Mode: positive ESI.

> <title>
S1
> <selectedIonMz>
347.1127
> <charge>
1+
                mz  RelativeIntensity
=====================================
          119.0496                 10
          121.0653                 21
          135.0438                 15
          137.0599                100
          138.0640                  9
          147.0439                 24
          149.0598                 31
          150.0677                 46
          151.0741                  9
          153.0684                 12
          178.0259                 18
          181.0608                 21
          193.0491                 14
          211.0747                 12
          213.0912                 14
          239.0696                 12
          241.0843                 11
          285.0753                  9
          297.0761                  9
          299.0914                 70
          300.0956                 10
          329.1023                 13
Ion formula C18H19O7+; adduct and structure open. Confidence 1.00. Retention time: 174 s.
Ranked candidates: 27% guaiacylglycerol-beta-vanillic acid ether, COc1cc(C(O)C(CO)Oc2ccc(C(=O)O)cc2OC)ccc1O as [M+H-H2O]+ | 5% COc1cc(C2Oc3cc(C=O)cc(OC)c3OC2CO)ccc1O as [M+H]+ | 5% COc1cc(C2Oc3c(OC)cc(C(=O)O)cc3C2CO)ccc1O as [M+H]+ | 63% not listed
Peak formulas, by exact mass: m/z 119.0496 C8H7O+ | m/z 121.0653 C8H9O+ | m/z 135.0438 C8H7O2+ | m/z 137.0599 C8H9O2+ | m/z 147.0439 C9H7O2+ | m/z 149.0598 C9H9O2+ (C9H10O5 lost) | m/z 150.0677 C9H10O2+• | m/z 178.0259 C9H6O4+• | m/z 193.0491 C10H9O4+ (C8H10O3 lost) | m/z 211.0747 C14H11O2+ (C4H8O5 lost) | m/z 213.0912 C14H13O2+ (C4H6O5 lost) | m/z 239.0696 C15H11O3+ (C3H8O4 lost) | m/z 285.0753 C16H13O5+ (C2H6O2 lost) | m/z 297.0761 C17H13O5+ (CH6O2 lost) | m/z 299.0914 C17H15O5+ (CH4O2 lost) | m/z 329.1023 C18H17O6+ (H2O lost)

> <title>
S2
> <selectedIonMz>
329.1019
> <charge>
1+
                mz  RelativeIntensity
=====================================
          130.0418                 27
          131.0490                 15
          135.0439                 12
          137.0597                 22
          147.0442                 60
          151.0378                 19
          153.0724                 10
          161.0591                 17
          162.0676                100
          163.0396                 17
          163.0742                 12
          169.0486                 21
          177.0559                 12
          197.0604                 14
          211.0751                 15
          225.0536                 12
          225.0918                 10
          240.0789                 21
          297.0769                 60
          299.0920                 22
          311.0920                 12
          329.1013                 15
Ion formula C18H17O6+; adduct and structure open. Confidence 1.00. Retention time: 176 s.
Peak formulas, by exact mass: m/z 130.0418 C9H6O+• | m/z 131.0490 C9H7O+ (C9H10O5 lost) | m/z 135.0439 C8H7O2+ (C10H10O4 lost) | m/z 137.0597 C8H9O2+ (C10H8O4 lost) | m/z 147.0442 C9H7O2+ (C9H10O4 lost) | m/z 161.0591 C10H9O2+ (C8H8O4 lost) | m/z 162.0676 C10H10O2+• | m/z 163.0396 C9H7O3+ (C9H10O3 lost) | m/z 197.0604 C13H9O2+ (C5H8O4 lost) | m/z 211.0751 C14H11O2+ (C4H6O4 lost) | m/z 225.0918 C15H13O2+ (C3H4O4 lost) | m/z 240.0789 C15H12O3+• | m/z 297.0769 C17H13O5+ (CH4O lost) | m/z 299.0920 C17H15O5+ (CH2O lost) | m/z 311.0920 C18H15O5+ (H2O lost) | m/z 329.1013 C18H17O6+ precursor

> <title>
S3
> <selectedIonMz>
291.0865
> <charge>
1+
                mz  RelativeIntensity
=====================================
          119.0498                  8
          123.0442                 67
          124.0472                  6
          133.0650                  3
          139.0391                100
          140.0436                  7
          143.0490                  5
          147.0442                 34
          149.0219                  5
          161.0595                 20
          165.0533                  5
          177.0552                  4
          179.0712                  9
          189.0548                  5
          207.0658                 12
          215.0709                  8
Neutral formula C15H14O6 ([M+H]+); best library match epicatechin, SMILES Oc1cc(O)c2c(c1)OC(c1ccc(O)c(O)c1)C(O)C2. The spectrum does not separate it from 3`,4,4`,5,7-Pentahydroxyflavan (Oc1cc(O)c2c(c1)OC(c1ccc(O)c(O)c1)CC2O). Retention time: 188 s.
Peak formulas, by exact mass: m/z 119.0498 C8H7O+ (C7H8O5 lost) | m/z 123.0442 C7H7O2+ (C8H8O4 lost) | m/z 133.0650 C9H9O+ (C6H6O5 lost) | m/z 139.0391 C7H7O3+ (C8H8O3 lost) | m/z 143.0490 C10H7O+ (C5H8O5 lost) | m/z 147.0442 C9H7O2+ (C6H8O4 lost) | m/z 161.0595 C10H9O2+ (C5H6O4 lost) | m/z 177.0552 C10H9O3+ (C5H6O3 lost) | m/z 179.0712 C10H11O3+ (C5H4O3 lost) | m/z 189.0548 C11H9O3+ (C4H6O3 lost) | m/z 207.0658 C11H11O4+ (C4H4O2 lost)

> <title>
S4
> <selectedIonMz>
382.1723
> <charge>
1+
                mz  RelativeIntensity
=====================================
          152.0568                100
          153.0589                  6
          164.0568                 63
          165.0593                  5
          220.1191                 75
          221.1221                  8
Likely formula C16H23N5O6 ([M+H]+, ion C16H24N5O6+). Confidence 0.93. Retention time: 200 s.
Peak formulas, by exact mass: m/z 152.0568 C5H6N5O+ | m/z 164.0568 C6H6N5O+ | m/z 220.1191 C10H14N5O+ (C6H10O5 lost)

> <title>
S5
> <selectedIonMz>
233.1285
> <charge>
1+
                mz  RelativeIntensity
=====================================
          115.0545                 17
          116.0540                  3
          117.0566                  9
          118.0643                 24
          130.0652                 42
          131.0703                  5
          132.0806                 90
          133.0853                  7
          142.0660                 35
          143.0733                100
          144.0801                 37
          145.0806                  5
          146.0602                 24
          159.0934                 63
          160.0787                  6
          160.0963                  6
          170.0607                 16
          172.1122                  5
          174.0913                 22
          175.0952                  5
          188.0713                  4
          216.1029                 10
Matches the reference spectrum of Tryptophan ethyl ester. Formula C13H16N2O2, ion [M+H]+, structure CCOC(=O)C(N)Cc1c[nH]c2ccccc12. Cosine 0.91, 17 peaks. Retention time: 223 s.
Peak formulas, by exact mass: m/z 115.0545 C9H7+ (C4H10N2O2 lost) | m/z 118.0643 C8H8N+ (C5H9NO2 lost) | m/z 130.0652 C9H8N+ indolylmethyl (quinolinium) | m/z 132.0806 C9H10N+ (C4H7NO2 lost) | m/z 142.0660 C10H8N+ (C3H9NO2 lost) | m/z 143.0733 C10H9N+• | m/z 144.0801 C10H10N+ (C3H7NO2 lost) | m/z 146.0602 C9H8NO+ (C4H9NO lost) | m/z 170.0607 C11H8NO+ (C2H9NO lost) | m/z 172.1122 C12H14N+ (CH3NO2 lost) | m/z 174.0913 C11H12NO+ (C2H5NO lost) | m/z 188.0713 C11H10NO2+ (C2H7N lost) | m/z 216.1029 C13H14NO2+ (NH3 lost)

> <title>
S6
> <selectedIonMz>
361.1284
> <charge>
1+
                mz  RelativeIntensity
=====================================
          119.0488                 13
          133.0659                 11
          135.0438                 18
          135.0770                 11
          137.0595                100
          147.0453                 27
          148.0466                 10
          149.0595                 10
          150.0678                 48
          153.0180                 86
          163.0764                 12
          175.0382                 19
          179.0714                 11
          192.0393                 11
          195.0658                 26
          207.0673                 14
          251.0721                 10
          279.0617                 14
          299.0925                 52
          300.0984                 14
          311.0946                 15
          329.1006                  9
Ion formula C19H21O7+; adduct and structure open. Confidence 1.00. Retention time: 233 s.
Ranked candidates: 30% COC(=O)c1ccc(OC(CO)C(O)c2ccc(O)c(OC)c2)c(OC)c1 as [M+H-H2O]+ | 4% Curlignan, COC(=O)c1cc(OC)c2c(c1)C(CO)C(c1ccc(O)c(OC)c1)O2 as [M+H]+ | 66% not listed
Peak formulas, by exact mass: m/z 119.0488 C8H7O+ | m/z 135.0438 C8H7O2+ | m/z 137.0595 C8H9O2+ | m/z 149.0595 C9H9O2+ | m/z 150.0678 C9H10O2+• | m/z 153.0180 C7H5O4+ | m/z 163.0764 C10H11O2+ (C9H10O5 lost) | m/z 175.0382 C10H7O3+ (C9H14O4 lost) | m/z 179.0714 C10H11O3+ (C9H10O4 lost) | m/z 195.0658 C10H11O4+ (C9H10O3 lost) | m/z 299.0925 C17H15O5+ (C2H6O2 lost)

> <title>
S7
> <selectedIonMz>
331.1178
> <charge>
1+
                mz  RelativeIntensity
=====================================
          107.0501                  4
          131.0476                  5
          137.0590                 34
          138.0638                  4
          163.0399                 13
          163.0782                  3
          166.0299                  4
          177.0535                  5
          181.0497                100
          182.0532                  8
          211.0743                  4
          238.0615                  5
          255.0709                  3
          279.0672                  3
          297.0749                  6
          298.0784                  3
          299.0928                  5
Ion formula C18H19O6+; adduct and structure open. Another ion of the same compound would help confirm this. Confidence 0.92. Retention time: 235 s.
Peak formulas, by exact mass: m/z 137.0590 C8H9O2+ (C10H10O4 lost) | m/z 163.0399 C9H7O3+ (C9H12O3 lost) | m/z 181.0497 C9H9O4+ (C9H10O2 lost) | m/z 297.0749 C17H13O5+ (CH6O lost) | m/z 299.0928 C17H15O5+ (CH4O lost)

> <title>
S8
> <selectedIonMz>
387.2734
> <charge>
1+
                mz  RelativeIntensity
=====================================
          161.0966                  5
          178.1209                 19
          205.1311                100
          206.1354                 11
Ion formula C20H36N4NaO2+; adduct and structure open. Confidence 0.98. Retention time: 249 s.
Peak formulas, by exact mass: m/z 161.0966 C11H13O+ | m/z 178.1209 C9H17NNaO+ | m/z 205.1311 C10H18N2NaO+ (C10H18N2O lost)

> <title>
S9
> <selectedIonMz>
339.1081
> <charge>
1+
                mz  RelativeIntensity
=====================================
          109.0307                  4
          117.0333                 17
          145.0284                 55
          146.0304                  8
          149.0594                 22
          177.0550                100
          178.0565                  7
Ion formula C16H19O8+; adduct and structure open. Confidence 0.99. Retention time: 253 s.
Peak formulas, by exact mass: m/z 117.0333 C8H5O+ | m/z 145.0284 C9H5O2+ (C7H14O6 lost) | m/z 149.0594 C9H9O2+ (C7H10O6 lost) | m/z 177.0550 C10H9O3+ (C6H10O5 lost)

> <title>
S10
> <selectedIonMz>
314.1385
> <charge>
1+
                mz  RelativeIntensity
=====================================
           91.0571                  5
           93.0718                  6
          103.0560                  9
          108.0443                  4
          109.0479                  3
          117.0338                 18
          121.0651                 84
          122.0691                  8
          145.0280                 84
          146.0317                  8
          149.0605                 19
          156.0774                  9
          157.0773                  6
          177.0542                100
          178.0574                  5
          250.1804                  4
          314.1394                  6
feruloyltyramine, C18H19NO4, [M+H]+, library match (level 2). SMILES COc1cc(C=CC(=O)NCCc2ccc(O)cc2)ccc1O. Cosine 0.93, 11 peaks. Retention time: 267 s.
Peak formulas, by exact mass: m/z 117.0338 C8H5O+ (C10H15NO3 lost) | m/z 121.0651 C8H9O+ (C10H11NO3 lost) | m/z 145.0280 C9H5O2+ (C9H15NO2 lost) | m/z 149.0605 C9H9O2+ (C9H11NO2 lost) | m/z 177.0542 C10H9O3+ feruloyl acylium | m/z 314.1394 C18H20NO4+ precursor

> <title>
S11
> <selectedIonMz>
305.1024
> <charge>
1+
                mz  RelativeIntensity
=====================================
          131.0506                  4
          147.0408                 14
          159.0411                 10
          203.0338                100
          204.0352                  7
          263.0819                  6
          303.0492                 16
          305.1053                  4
[M+H]+ of Oxypeucedanin (C16H16O6); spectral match. CC(C)(O)C(O)COc1c2ccoc2cc2oc(=O)ccc12. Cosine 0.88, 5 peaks. Retention time: 274 s.
Peak formulas, by exact mass: m/z 203.0338 C11H7O4+ (C5H10O2 lost) | m/z 305.1053 C16H17O6+ precursor

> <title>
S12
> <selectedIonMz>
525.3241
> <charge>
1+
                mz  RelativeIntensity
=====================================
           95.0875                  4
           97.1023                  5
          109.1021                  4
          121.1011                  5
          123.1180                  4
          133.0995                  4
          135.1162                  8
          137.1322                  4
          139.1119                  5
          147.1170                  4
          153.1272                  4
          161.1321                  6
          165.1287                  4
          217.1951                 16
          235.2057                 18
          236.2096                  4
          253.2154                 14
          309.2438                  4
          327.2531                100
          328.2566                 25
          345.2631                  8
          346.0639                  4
Likely formula C25H48O11 ([M+H]+, ion C25H49O11+). Confidence 0.97. Retention time: 278 s.
Peak formulas, by exact mass: m/z 121.1011 C9H13+ | m/z 135.1162 C10H15+ | m/z 137.1322 C10H17+ | m/z 139.1119 C9H15O+ | m/z 161.1321 C12H17+ | m/z 217.1951 C16H25+ | m/z 235.2057 C16H27O+ | m/z 253.2154 C16H29O2+ | m/z 327.2531 C19H35O4+ (C6H14O7 lost) | m/z 345.2631 C19H37O5+ (C6H12O6 lost)

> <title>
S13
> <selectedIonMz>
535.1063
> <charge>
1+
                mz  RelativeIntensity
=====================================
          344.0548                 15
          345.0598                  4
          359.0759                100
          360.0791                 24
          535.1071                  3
Likely formula C24H22O14 ([M+H]+, ion C24H23O14+). Likely class: Flavonoids. Confidence 0.99. Retention time: 285 s.
Ranked candidates for C24H22O14 [M+H]+: 13% COc1cc(-c2oc3cc4c(c(O)c3c(=O)c2OC)OCO4)ccc1OC1OC(C(=O)O)C(O)C(O)C1O | 87% not listed
Peak formulas, by exact mass: m/z 359.0759 C18H15O8+ (C6H8O6 lost) | m/z 535.1071 C24H23O14+ precursor

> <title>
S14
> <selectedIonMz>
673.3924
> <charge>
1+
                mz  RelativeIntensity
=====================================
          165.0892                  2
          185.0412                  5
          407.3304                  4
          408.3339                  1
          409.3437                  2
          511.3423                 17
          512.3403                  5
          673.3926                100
Likely formula C36H58O10 ([M+Na]+, ion C36H58NaO10+). Confidence 0.94. Retention time: 299 s.
Ranked candidates for C36H58O10 [M+Na]+: 7% Pedunculoside, CC1CCC2(C(=O)OC3OC(CO)C(O)C(O)C3O)CCC3(C)C(=CCC4C5(C)CCC(O)C(C)(CO)C5CCC43C)C2C1(C)O | 4% CC1C(CO)CCC2(C(=O)OC3OC(CO)C(O)C(O)C3O)CCC3(C)C(=CCC4C5(C)CC(O)C(O)C(C)(C)C5CCC43C)C12 | 3% Rosamultin, CC1CCC2(C(=O)OC3OC(CO)C(O)C(O)C3O)CCC3(C)C(=CCC4C5(C)CC(O)C(O)C(C)(C)C5CCC43C)C2C1(C)O | 86% not listed
Peak formulas, by exact mass: m/z 165.0892 C8H14NaO2+ | m/z 409.3437 C27H46NaO+ | m/z 511.3423 C32H47O5+ (C4H11NaO5 lost) | m/z 673.3926 C36H58NaO10+ precursor

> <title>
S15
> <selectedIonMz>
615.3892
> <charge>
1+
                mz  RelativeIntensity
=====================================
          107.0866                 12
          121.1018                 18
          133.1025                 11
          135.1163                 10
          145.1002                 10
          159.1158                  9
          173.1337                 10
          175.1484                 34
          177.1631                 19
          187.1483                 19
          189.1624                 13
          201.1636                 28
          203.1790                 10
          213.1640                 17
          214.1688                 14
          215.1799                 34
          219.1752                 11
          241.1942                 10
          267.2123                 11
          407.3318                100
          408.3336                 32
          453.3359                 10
Ion formula C36H55O8+; adduct and structure open. Confidence 0.96. Retention time: 300 s.
Peak formulas, by exact mass: m/z 107.0866 C8H11+ | m/z 121.1018 C9H13+ | m/z 135.1163 C10H15+ | m/z 175.1484 C13H19+ | m/z 177.1631 C13H21+ | m/z 187.1483 C14H19+ | m/z 201.1636 C15H21+ | m/z 203.1790 C15H23+ | m/z 213.1640 C16H21+ | m/z 215.1799 C16H23+ | m/z 219.1752 C15H23O+ | m/z 407.3318 C29H43O+ | m/z 453.3359 C30H45O3+ (C6H10O5 lost)

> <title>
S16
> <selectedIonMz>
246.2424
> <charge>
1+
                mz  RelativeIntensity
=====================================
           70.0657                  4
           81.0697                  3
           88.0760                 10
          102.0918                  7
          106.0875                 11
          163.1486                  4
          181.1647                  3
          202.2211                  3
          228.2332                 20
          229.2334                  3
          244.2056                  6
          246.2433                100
Ion formula C14H32NO2+; adduct and structure open. Confidence 1.00. Retention time: 305 s.
Peak formulas, by exact mass: m/z 81.0697 C6H9+ (C8H23NO2 lost) | m/z 228.2332 C14H30NO+ (H2O lost) | m/z 246.2433 C14H32NO2+ precursor

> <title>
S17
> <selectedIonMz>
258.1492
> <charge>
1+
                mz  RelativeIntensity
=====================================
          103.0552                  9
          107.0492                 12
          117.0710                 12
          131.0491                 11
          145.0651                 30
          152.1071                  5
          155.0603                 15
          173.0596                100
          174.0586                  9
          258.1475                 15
Ion formula C16H20NO2+; adduct and structure open. Confidence 1.00. Retention time: 315 s.
Peak formulas, by exact mass: m/z 103.0552 C8H7+ (C8H13NO2 lost) | m/z 107.0492 C7H7O+ (C9H13NO lost) | m/z 131.0491 C9H7O+ (C7H13NO lost) | m/z 145.0651 C10H9O+ (C6H11NO lost) | m/z 152.1071 C9H14NO+ (C7H6O lost) | m/z 173.0596 C11H9O2+ (C5H11N lost) | m/z 258.1475 C16H20NO2+ precursor

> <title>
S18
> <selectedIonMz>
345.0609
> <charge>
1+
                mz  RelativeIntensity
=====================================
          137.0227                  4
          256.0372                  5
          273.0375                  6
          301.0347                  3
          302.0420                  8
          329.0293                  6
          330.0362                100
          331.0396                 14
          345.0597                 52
Likely formula C17H12O8 ([M+H]+, ion C17H13O8+). Confidence 0.95. Retention time: 316 s.
Peak formulas, by exact mass: m/z 329.0293 C16H9O8+ (CH4 lost) | m/z 330.0362 C16H10O8+• | m/z 345.0597 C17H13O8+ precursor

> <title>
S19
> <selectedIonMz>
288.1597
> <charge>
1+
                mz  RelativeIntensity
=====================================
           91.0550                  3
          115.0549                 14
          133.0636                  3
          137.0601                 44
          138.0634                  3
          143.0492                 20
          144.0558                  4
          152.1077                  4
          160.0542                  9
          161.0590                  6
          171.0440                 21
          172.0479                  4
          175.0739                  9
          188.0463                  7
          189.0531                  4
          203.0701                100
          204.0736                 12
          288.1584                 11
Ion formula C17H22NO3+; adduct and structure open. Likely class: Phenols. Confidence 1.00. Retention time: 319 s.
Peak formulas, by exact mass: m/z 115.0549 C9H7+ (C8H15NO3 lost) | m/z 137.0601 C8H9O2+ (C9H13NO lost) | m/z 143.0492 C10H7O+ (C7H15NO2 lost) | m/z 152.1077 C9H14NO+ (C8H8O2 lost) | m/z 161.0590 C10H9O2+ (C7H13NO lost) | m/z 171.0440 C11H7O2+ (C6H15NO lost) | m/z 203.0701 C12H11O3+ (C5H11N lost) | m/z 288.1584 C17H22NO3+ precursor

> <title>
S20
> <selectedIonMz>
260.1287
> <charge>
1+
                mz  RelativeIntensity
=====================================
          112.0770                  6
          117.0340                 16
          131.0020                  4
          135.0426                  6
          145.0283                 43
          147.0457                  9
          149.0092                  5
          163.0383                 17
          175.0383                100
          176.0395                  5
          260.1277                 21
Putatively Ilepcimide (C15H17NO3, [M+H]+): O=C(C=Cc1ccc2c(c1)OCO2)N1CCCCC1. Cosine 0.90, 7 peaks. Retention time: 331 s.
Peak formulas, by exact mass: m/z 117.0340 C8H5O+ (C7H13NO2 lost) | m/z 145.0283 C9H5O2+ (C6H13NO lost) | m/z 163.0383 C9H7O3+ caffeoyl acylium | m/z 175.0383 C10H7O3+ (C5H11N lost) | m/z 260.1277 C15H18NO3+ precursor

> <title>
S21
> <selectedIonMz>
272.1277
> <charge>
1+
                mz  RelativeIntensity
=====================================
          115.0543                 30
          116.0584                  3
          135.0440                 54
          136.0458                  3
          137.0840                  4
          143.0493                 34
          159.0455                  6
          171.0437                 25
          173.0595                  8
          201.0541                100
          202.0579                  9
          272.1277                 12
Neutral formula C16H17NO3 ([M+H]+); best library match Piperyline, SMILES O=C(C=CC=Cc1ccc2c(c1)OCO2)N1CCCC1. Retention time: 334 s.
Peak formulas, by exact mass: m/z 115.0543 C9H7+ (C7H11NO3 lost) | m/z 135.0440 C8H7O2+ (C8H11NO lost) | m/z 143.0493 C10H7O+ (C6H11NO2 lost) | m/z 171.0437 C11H7O2+ (C5H11NO lost) | m/z 173.0595 C11H9O2+ (C5H9NO lost) | m/z 201.0541 C12H9O3+ (C4H9N lost) | m/z 272.1277 C16H18NO3+ precursor

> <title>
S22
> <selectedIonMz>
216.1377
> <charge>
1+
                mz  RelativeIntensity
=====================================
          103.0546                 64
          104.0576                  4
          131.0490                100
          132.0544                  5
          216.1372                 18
Ion formula C14H18NO+; adduct and structure open. Confidence 1.00. Retention time: 334 s.
Peak formulas, by exact mass: m/z 103.0546 C8H7+ (C6H11NO lost) | m/z 131.0490 C9H7O+ (C5H11N lost) | m/z 216.1372 C14H18NO+ precursor

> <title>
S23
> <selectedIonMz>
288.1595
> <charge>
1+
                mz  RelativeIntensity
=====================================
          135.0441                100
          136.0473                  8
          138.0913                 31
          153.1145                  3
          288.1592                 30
Neutral formula C17H21NO3 ([M+H]+); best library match Piperanine, SMILES O=C(C=CCCc1ccc2c(c1)OCO2)N1CCCCC1. Retention time: 357 s.
Peak formulas, by exact mass: m/z 135.0441 C8H7O2+ methylenedioxybenzyl or methoxybenzoyl | m/z 138.0913 C8H12NO+ (C9H10O2 lost) | m/z 288.1592 C17H22NO3+ precursor

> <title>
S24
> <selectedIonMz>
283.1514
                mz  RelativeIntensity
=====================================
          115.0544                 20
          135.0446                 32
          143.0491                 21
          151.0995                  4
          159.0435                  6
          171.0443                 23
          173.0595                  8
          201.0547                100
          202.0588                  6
Not annotated. Retention time: 361 s.

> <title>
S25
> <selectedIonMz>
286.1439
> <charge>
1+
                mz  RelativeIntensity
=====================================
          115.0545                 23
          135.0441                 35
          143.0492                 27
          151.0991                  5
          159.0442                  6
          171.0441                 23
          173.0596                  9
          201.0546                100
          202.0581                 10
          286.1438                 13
Level 2: Piperine | C17H19NO3 | [M+H]+ | O=C(C=CC=Cc1ccc2c(c1)OCO2)N1CCCCC1. Retention time: 362 s.
Peak formulas, by exact mass: m/z 115.0545 C9H7+ (C8H13NO3 lost) | m/z 135.0441 C8H7O2+ (C9H13NO lost) | m/z 143.0492 C10H7O+ (C7H13NO2 lost) | m/z 159.0442 C10H7O2+ (C7H13NO lost) | m/z 171.0441 C11H7O2+ (C6H13NO lost) | m/z 173.0596 C11H9O2+ (C6H11NO lost) | m/z 201.0546 C12H9O3+ (C5H11N lost) | m/z 286.1438 C17H20NO3+ precursor

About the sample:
Source given for the study: food metagenome
Instrument: maXis
Study design: Grain, plant, animal-feed and complex food samples from the Global FoodOmics project were profiled by untargeted LC-MS/MS. The design is a survey of many different foods with no intervention.
Preparation in this study: Ethanol extraction of food samples; C18 reversed-phase UHPLC, Bruker maXis Impact QTOF, positive-mode data-dependent LC-MS/MS.
This injection: material: Pomegranate_raw; extract: ethanol; method: C18 RP-UHPLC, positive mode LC-MS/MS, Bruker maXis Impact; food description: pomegranite
Data set: GFOP - Food - Plate22 grain complex
Tags: Global FoodOmics, GFOP, grain, complex, metabolome, microbiome
MassIVE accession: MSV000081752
